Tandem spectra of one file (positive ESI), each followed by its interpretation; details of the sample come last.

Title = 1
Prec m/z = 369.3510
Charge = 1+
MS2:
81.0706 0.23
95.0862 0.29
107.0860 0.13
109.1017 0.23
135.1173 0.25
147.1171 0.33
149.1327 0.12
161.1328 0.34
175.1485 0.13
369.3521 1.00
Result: Ion formula C27H45+; adduct and structure open. Class: Steroids and steroid derivatives. Confidence 1.00. Retention time: 13.4 min.
Peak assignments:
81.0706 C6H9+
95.0862 C7H11+
107.0860 C8H11+
109.1017 C8H13+
135.1173 C10H15+
147.1171 C11H15+
149.1327 C11H17+
161.1328 C12H17+
175.1485 C13H19+
369.3521 C27H45+ precursor

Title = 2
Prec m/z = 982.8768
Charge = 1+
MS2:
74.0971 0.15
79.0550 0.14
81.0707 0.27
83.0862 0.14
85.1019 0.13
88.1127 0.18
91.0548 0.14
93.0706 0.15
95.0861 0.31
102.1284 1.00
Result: Ion formula C63H116NO6+; adduct and structure open. Class: Glycerolipids. Confidence 0.90. Retention time: 13.4 min.
Peak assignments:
79.0550 C6H7+
81.0707 C6H9+
83.0862 C6H11+
85.1019 C6H13+
91.0548 C7H7+
93.0706 C7H9+
95.0861 C7H11+

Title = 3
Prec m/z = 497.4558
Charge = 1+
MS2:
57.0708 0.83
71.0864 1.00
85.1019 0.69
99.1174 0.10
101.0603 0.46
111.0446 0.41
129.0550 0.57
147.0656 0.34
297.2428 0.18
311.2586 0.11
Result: Ion formula C31H61O4+; adduct and structure open. Class: Fatty Acyls. Confidence 0.99. Retention time: 13.3 min.
Peak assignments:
57.0708 C4H9+
71.0864 C5H11+
85.1019 C6H13+
99.1174 C7H15+
101.0603 C5H9O2+
111.0446 C6H7O2+
129.0550 C6H9O3+
147.0656 C6H11O4+
297.2428 C18H33O3+
311.2586 C19H35O3+

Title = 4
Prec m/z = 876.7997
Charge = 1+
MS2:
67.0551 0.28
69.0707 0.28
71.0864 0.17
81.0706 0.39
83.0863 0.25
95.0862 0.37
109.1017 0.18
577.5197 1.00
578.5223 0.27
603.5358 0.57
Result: [M+NH4]+ of TG 52:2, C55H102O6 (rule-based lipid annotation). Retention time: 13.4 min.
Peak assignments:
67.0551 C5H7+
69.0707 C5H9+
71.0864 C5H11+
81.0706 C6H9+
83.0863 C6H11+
95.0862 C7H11+
109.1017 C8H13+
577.5197 C37H69O4+
603.5358 C39H71O4+

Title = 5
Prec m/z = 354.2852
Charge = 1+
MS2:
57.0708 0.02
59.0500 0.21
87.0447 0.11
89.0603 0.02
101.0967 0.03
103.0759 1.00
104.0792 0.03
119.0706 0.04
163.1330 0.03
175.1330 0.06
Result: C17H40NO6+; most likely C17H36O6 as [M+NH4]+. No structure assigned. Class: Organooxygen compounds. Confidence 0.95. Retention time: 13.3 min.
Peak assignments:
59.0500 C3H7O+
87.0447 C4H7O2+
103.0759 C5H11O2+
175.1330 C9H19O3+
Possible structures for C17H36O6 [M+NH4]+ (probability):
CCCCOCCOCCOCOCCOCCOCCCC 0.42
none of these 0.58

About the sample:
Run details: run type: pooled QC
Data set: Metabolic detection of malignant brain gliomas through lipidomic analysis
Tags: Malignant brain gliomas, Lipidomics
